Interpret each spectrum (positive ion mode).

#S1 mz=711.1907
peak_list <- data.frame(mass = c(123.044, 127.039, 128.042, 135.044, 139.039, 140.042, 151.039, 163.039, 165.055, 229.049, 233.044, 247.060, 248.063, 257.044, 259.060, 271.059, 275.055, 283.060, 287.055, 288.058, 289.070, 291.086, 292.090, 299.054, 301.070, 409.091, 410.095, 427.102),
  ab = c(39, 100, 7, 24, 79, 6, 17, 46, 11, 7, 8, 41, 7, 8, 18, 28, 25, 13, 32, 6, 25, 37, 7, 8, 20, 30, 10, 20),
  ion = c("C7H7O2+", "C6H7O3+", NA, "C8H7O2+", "C7H7O3+", NA, "C8H7O3+", "C9H7O3+", "C9H9O3+", "C13H9O4+", "C12H9O5+", "C13H11O5+", NA, "C14H9O5+", "C14H11O5+", "C15H11O5+", "C14H11O6+", "C16H11O5+", "C15H11O6+", NA, "C15H13O6+", "C15H15O6+", NA, NA, "C16H13O6+", "C22H17O8+", NA, "C22H19O9+"))
Assignment: Ion C35H35O16+, likely [M+H]+ of C35H34O16; structure open. Class: Flavonoids. Observed at 100 s.
Structure candidates for C35H34O16 [M+H]+, most likely first: Oc1cc(O)c2c(c1)OC(c1ccc(O)c(O)c1)C(OC1OCC(O)C(O)C1O)C2c1c(O)cc(O)c2c1OC(c1ccc(O)c(O)c1)C(O)C2 (in silico): 16%; Oc1cc(O)c2c(c1)OC(c1ccc(O)c(O)c1)C(O)C2c1c(OC2OCC(O)C(O)C2O)cc(O)c2c1OC(c1ccc(O)c(O)c1)C(O)C2: 6%; other: 78%

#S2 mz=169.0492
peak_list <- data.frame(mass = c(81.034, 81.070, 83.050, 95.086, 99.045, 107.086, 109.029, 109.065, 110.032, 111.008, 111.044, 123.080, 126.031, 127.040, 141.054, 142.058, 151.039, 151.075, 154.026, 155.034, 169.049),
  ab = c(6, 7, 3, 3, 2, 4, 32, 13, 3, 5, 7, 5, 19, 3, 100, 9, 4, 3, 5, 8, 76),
  ion = c("C5H5O+ (C3H4O3 lost)", "C6H9+ (C2O4 lost)", NA, NA, NA, NA, "C6H5O2+ (C2H4O2 lost)", NA, NA, "C5H3O3+ (C3H6O lost)", "C6H7O2+ (C2H2O2 lost)", NA, "C6H6O3+•", NA, "C7H9O3+ (CO lost)", NA, NA, NA, NA, "C7H7O4+ (CH2 lost)", "precursor"))
Assignment: Composition C8H9O4+; not identified further. Observed at 104 s.

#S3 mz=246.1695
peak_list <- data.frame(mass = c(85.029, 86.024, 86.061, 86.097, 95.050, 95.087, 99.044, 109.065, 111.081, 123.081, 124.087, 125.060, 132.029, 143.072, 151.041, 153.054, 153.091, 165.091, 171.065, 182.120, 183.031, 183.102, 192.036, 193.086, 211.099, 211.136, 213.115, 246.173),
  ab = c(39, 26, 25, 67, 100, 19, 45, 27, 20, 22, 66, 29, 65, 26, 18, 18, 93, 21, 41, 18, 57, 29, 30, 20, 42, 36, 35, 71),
  ion = c("C4H5O2+", NA, NA, NA, "C6H7O+", NA, "C5H7O2+", "C7H9O+", "C7H11O+", NA, NA, "C7H9O2+", NA, NA, NA, NA, "C9H13O2+ (C3H11NO2 lost)", "C10H13O2+ (C2H11NO2 lost)", NA, NA, NA, "C10H15O3+ (C2H9NO lost)", NA, NA, NA, NA, NA, NA))
Assignment: Composition C12H24NO4+; not identified further. Observed at 104 s.

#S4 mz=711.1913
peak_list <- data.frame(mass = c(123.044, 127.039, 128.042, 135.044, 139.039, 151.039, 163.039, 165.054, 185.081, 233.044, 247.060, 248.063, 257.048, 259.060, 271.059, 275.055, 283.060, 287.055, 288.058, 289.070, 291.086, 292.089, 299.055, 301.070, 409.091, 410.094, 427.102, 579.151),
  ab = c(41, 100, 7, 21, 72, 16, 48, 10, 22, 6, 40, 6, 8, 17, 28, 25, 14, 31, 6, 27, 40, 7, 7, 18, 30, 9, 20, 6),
  ion = c("C7H7O2+", "C6H7O3+", NA, "C8H7O2+", "C7H7O3+", "C8H7O3+", "C9H7O3+", "C9H9O3+", "C9H13O4+", "C12H9O5+", "C13H11O5+", NA, NA, "C14H11O5+", "C15H11O5+", "C14H11O6+", "C16H11O5+", "C15H11O6+", NA, "C15H13O6+", "C15H15O6+", NA, "C16H11O6+", "C16H13O6+", "C22H17O8+", NA, "C22H19O9+", "C30H27O12+"))
Assignment: Ion C35H35O16+, likely [M+H]+ of C35H34O16; structure open. Class: Flavonoids. Observed at 106 s.
Structure candidates for C35H34O16 [M+H]+, most likely first: Oc1cc(O)c2c(c1)OC(c1ccc(O)c(O)c1)C(OC1OCC(O)C(O)C1O)C2c1c(O)cc(O)c2c1OC(c1ccc(O)c(O)c1)C(O)C2 (in silico): 16%; Oc1cc(O)c2c(c1)OC(c1ccc(O)c(O)c1)C(O)C2c1c(OC2OCC(O)C(O)C2O)cc(O)c2c1OC(c1ccc(O)c(O)c1)C(O)C2: 6%; other: 78%

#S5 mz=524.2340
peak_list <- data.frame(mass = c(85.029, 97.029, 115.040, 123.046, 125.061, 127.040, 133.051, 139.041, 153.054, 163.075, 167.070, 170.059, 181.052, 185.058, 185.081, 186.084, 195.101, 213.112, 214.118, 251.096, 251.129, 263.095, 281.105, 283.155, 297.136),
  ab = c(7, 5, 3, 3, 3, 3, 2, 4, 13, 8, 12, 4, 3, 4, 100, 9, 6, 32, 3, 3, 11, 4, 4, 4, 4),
  ion = c("C4H5O2+", "C5H5O2+", NA, NA, NA, NA, NA, NA, "C8H9O3+", "C10H11O2+", "C9H11O3+", NA, NA, NA, "C9H13O4+", NA, "C11H15O3+", "C11H17O4+", NA, NA, NA, NA, NA, NA, NA))
Assignment: Ion C22H38NO13+, likely [M+NH4]+ of C22H34O13; structure open. Observed at 106 s.

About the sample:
Source given for the study: environmental samples
MS platform: Q Exactive
Extract: 50% ethanol swab
Material: surface swab
Setting: roommates apartment
Title: MS Human Habitat Group 4
Repository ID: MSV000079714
